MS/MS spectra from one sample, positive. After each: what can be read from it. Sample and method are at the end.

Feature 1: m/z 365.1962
[107.0855,56%] = C8H11+, [119.0855,46%] = C9H11+, [121.1013,52%] = C9H13+, [145.1012,46%] = C11H13+, [157.1012,54%] = C12H13+, [159.1170,48%] = C12H15+, [199.1121,46%] = C14H15O+ (loss of C6H14O5), [283.1696,48%] = C19H23O2+ (loss of CH6O4), [287.1646,55%] = C18H23O3+ (loss of C2H6O3), [301.1801,71%] = C19H25O3+ (loss of CH2O2 + H2O), [319.1906,47%] = C19H27O4+ (loss of CH2O2), [329.1748,67%] = C20H25O4+ (loss of 2 H2O), [347.1858,100%] = C20H27O5+ (loss of H2O), [365.1957,94%] = precursor
Best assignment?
Ion formula C20H29O6+; adduct and structure open. Estimated probability 1.00. tR 7.7 min.

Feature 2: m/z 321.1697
[107.0856,28%] = C8H11+, [119.0855,26%] = C9H11+, [133.1012,29%] = C10H13+ (loss of C8H12O5), [145.1011,26%] = C11H13+ (loss of C7H12O5), [159.1170,29%] = C12H15+ (loss of C6H10O5), [215.1435,27%] = C15H19O+ (loss of C3H6O4), [243.1382,39%] = C16H19O2+ (loss of C2H6O3), [257.1541,37%] = C17H21O2+ (loss of CH2O2 + H2O), [261.1484,32%] = C16H21O3+ (loss of C2H4O2), [275.1649,35%] = C17H23O3+ (loss of CH2O2), [285.1490,30%] = C18H21O3+ (loss of 2 H2O), [303.1597,63%] = C18H23O4+ (loss of H2O), [303.1959,32%], [321.1698,100%] = precursor
Which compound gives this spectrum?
Ion formula C18H25O5+; adduct and structure open. Estimated probability 1.00. tR 7.9 min.

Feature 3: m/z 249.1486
[95.0492,32%] = C6H7O+ (loss of C9H14O2), [107.0855,10%] = C8H11+ (loss of C7H10O3), [119.0857,9%] = C9H11+ (loss of C6H10O3), [137.0598,9%] = C8H9O2+ (loss of C7H12O), [145.1012,8%] = C11H13+ (loss of C4H8O3), [151.0756,9%] = C9H11O2+ (loss of C6H10O), [161.0962,10%] = C11H13O+ (loss of C4H8O2), [175.0755,8%] = C11H11O2+ (loss of C4H10O), [189.0912,16%] = C12H13O2+ (loss of C3H8O), [189.1274,13%] = C13H17O+ (loss of C2H4O2), [203.1433,11%] = C14H19O+ (loss of CH2O2), [231.1026,8%], [231.1382,27%] = C15H19O2+ (loss of H2O), [249.1485,100%] = precursor
What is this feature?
Ion formula C15H21O3+; adduct and structure open. Estimated probability 1.00. tR 7.9 min.

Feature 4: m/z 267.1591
[93.0700,17%] = C7H9+ (loss of C8H14O4), [95.0856,15%] = C7H11+ (loss of C8H12O4), [97.0650,28%] = C6H9O+ (loss of C9H14O3), [123.0806,17%] = C8H11O+ (loss of C7H12O3), [139.0754,13%] = C8H11O2+ (loss of C7H12O2), [151.0756,17%] = C9H11O2+ (loss of C6H12O2), [151.1120,17%] = C10H15O+ (loss of C5H8O3), [189.1275,24%] = C13H17O+ (loss of C2H6O3), [193.1225,36%] = C12H17O2+ (loss of C3H6O2), [207.1381,100%] = C13H19O2+ (loss of C2H4O2), [217.1226,43%] = C14H17O2+ (loss of CH6O2), [235.1330,96%] = C14H19O3+ (loss of CH4O), [249.1485,25%] = C15H21O3+ (loss of H2O), [267.1591,91%] = precursor
Best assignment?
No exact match. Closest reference: Methyl jasmonate, CCC=CCC1C(=O)CCC1CC(=O)OC ([M+H]+ 225.1485), shifted by +42.0106 (+C2H2O). So [M+H]+ of C15H22O4. Treat the relationship as a lead only. tR 7.9 min.

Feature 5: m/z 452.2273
[81.0699,23%] = C6H9+, [107.0857,24%] = C8H11+, [121.1012,22%] = C9H13+, [135.0805,100%] = C9H11O+, [192.1383,26%] = C12H18NO+, [311.1635,24%] = C20H23O3+ (loss of C3H11NO5), [357.1703,35%] = C21H25O5+ (loss of C2H9NO3), [371.1856,45%] = C22H27O5+ (loss of CH7NO3), [385.1640,25%] = C22H25O6+ (loss of CH9NO2), [389.1982,41%], [399.1743,32%], [417.1863,75%], [417.2322,25%], [435.2002,45%] = C23H31O8+ (loss of NH3)
Best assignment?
Ion formula C23H34NO8+; adduct and structure open. Estimated probability 1.00. tR 7.9 min.

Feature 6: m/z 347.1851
[93.0700,23%] = C7H9+, [95.0858,27%] = C7H11+, [107.0855,23%] = C8H11+, [157.1011,24%] = C12H13+ (loss of C8H14O5), [159.1171,29%] = C12H15+ (loss of C8H12O5), [171.1172,23%] = C13H15+ (loss of C7H12O5), [185.1322,29%] = C14H17+ (loss of C6H10O5), [187.1481,63%] = C14H19+ (loss of C6H8O5), [227.1795,46%] = C17H23+ (loss of C3H4O5), [269.1538,29%] = C18H21O2+ (loss of C2H6O3), [283.1697,34%] = C19H23O2+ (loss of CH2O2 + H2O), [301.1802,34%] = C19H25O3+ (loss of CH2O2), [329.1749,52%] = C20H25O4+ (loss of H2O), [347.1851,100%] = precursor
Which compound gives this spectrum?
Ion formula C20H27O5+; adduct and structure open. Estimated probability 1.00. tR 7.9 min.

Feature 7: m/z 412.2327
[87.0442,20%] = C4H7O2+, [89.0599,15%] = C4H9O2+, [145.0861,100%] = C7H13O3+, [299.1642,17%] = C19H23O3+ (loss of C2H11NO4), [317.1382,17%] = C18H21O5+ (loss of C3H13NO2), [317.1748,16%] = C19H25O4+ (loss of C2H9NO3), [331.1906,19%] = C20H27O4+ (loss of CH7NO3), [345.1704,15%] = C20H25O5+ (loss of CH9NO2), [349.1642,15%] = C19H25O6+ (loss of C2H9NO), [359.1862,22%] = C21H27O5+ (loss of 2 H2O + NH3), [363.1423,18%], [377.1585,23%], [377.1963,29%] = C21H29O6+ (loss of H2O + NH3), [395.2151,15%]
Which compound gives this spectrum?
C21H34NO7+; most likely C21H30O7 as [M+NH4]+. No structure assigned. Estimated probability 0.95. tR 7.9 min.

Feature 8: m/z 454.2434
[93.0701,32%] = C7H9+, [95.0856,57%] = C7H11+, [107.0856,53%] = C8H11+, [109.1013,100%] = C8H13+, [135.0804,48%] = C9H11O+, [135.1169,61%] = C10H15+, [153.1276,52%] = C10H17O+, [192.1386,29%] = C12H18NO+, [341.1747,28%] = C21H25O4+ (loss of C2H11NO4), [355.1902,23%] = C22H27O4+ (loss of CH9NO4), [373.2016,34%] = C22H29O5+ (loss of CH7NO3), [401.1953,25%] = C23H29O6+ (loss of 2 H2O + NH3), [419.2123,46%], [437.2246,23%]
Best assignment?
Ion formula C23H36NO8+; adduct and structure open. Estimated probability 0.99. tR 8.0 min.

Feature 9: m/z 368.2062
[227.1431,31%] = C16H19O+ (loss of C3H11NO5), [245.1540,32%] = C16H21O2+ (loss of C3H9NO4), [255.1381,60%] = C17H19O2+ (loss of C2H11NO4), [259.1689,31%] = C17H23O2+ (loss of C2H7NO4), [273.1490,69%] = C17H21O3+ (loss of C2H9NO3), [287.1647,59%] = C18H23O3+ (loss of CH7NO3), [291.1589,60%] = C17H23O4+ (loss of C2H7NO2), [301.1442,27%] = C18H21O4+ (loss of CH9NO2), [305.1755,60%] = C18H25O4+ (loss of CH5NO2), [315.1594,49%] = C19H23O4+ (loss of 2 H2O + NH3), [319.1557,32%], [333.1701,100%] = C19H25O5+ (loss of H2O + NH3), [333.2065,29%], [351.1807,85%] = C19H27O6+ (loss of NH3)
What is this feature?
C19H30NO6+; most likely C19H26O6 as [M+NH4]+. No structure assigned. Estimated probability 0.96. tR 7.9 min.

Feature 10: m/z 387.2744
[81.0701,51%] = C6H9+, [85.1013,50%] = C6H13+, [93.0699,47%] = C7H9+, [95.0855,60%] = C7H11+, [107.0856,35%] = C8H11+, [119.0856,35%] = C9H11+, [121.1013,60%] = C9H13+, [133.1011,36%] = C10H13+, [145.1015,34%] = C11H13+, [147.1170,38%] = C11H15+, [149.0960,36%] = C10H13O+, [165.1275,33%] = C11H17O+, [277.2167,100%] = C18H29O2+ (loss of C3H10O4), [295.2280,41%] = C18H31O3+ (loss of C3H8O3)
Annotation?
Ion formula C21H39O6+; adduct and structure open. Estimated probability 0.97. tR 7.8 min.

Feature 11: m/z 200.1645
[79.0545,8%] = C6H7+ (loss of C5H15NO2), [81.0701,100%] = C6H9+ (loss of C5H13NO2), [85.0649,52%] = C5H9O+ (loss of C6H13NO), [91.0543,11%] = C7H7+ (loss of C4H15NO2), [95.0856,94%] = C7H11+ (loss of C4H11NO2), [97.0648,9%] = C6H9O+ (loss of C5H13NO), [99.0805,9%] = C6H11O+ (loss of C5H11NO), [105.0699,15%] = C8H9+ (loss of C3H13NO2), [119.0856,16%] = C9H11+ (loss of C2H11NO2), [121.1012,13%] = C9H13+ (loss of C2H9NO2), [123.1168,16%] = C9H15+ (loss of C2H7NO2), [147.1169,60%] = C11H15+ (loss of 2 H2O + NH3), [165.1275,39%] = C11H17O+ (loss of H2O + NH3), [183.1381,21%] = C11H19O2+ (loss of NH3)
What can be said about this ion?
Ion formula C11H22NO2+; adduct and structure open. Estimated probability 0.96. tR 7.8 min.

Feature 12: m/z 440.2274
[107.0856,21%] = C8H11+, [135.1169,27%] = C10H15+, [157.1223,29%] = C9H17O2+, [229.1434,100%] = C12H21O4+, [285.1498,21%], [327.1606,27%], [345.1709,30%] = C20H25O5+ (loss of C2H9NO3), [359.1862,33%] = C21H27O5+ (loss of CH7NO3), [373.1660,30%] = C21H25O6+ (loss of CH9NO2), [377.1981,24%], [387.1783,29%], [391.1766,25%] = C21H27O7+ (loss of CH7NO), [405.1913,58%] = C22H29O7+ (loss of H2O + NH3), [423.2043,28%]
Which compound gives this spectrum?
C22H34NO8+; most likely C22H30O8 as [M+NH4]+. No structure assigned. Estimated probability 0.96. tR 7.9 min.

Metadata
Source given for the study: environmental samples
Instrument: Q Exactive
Study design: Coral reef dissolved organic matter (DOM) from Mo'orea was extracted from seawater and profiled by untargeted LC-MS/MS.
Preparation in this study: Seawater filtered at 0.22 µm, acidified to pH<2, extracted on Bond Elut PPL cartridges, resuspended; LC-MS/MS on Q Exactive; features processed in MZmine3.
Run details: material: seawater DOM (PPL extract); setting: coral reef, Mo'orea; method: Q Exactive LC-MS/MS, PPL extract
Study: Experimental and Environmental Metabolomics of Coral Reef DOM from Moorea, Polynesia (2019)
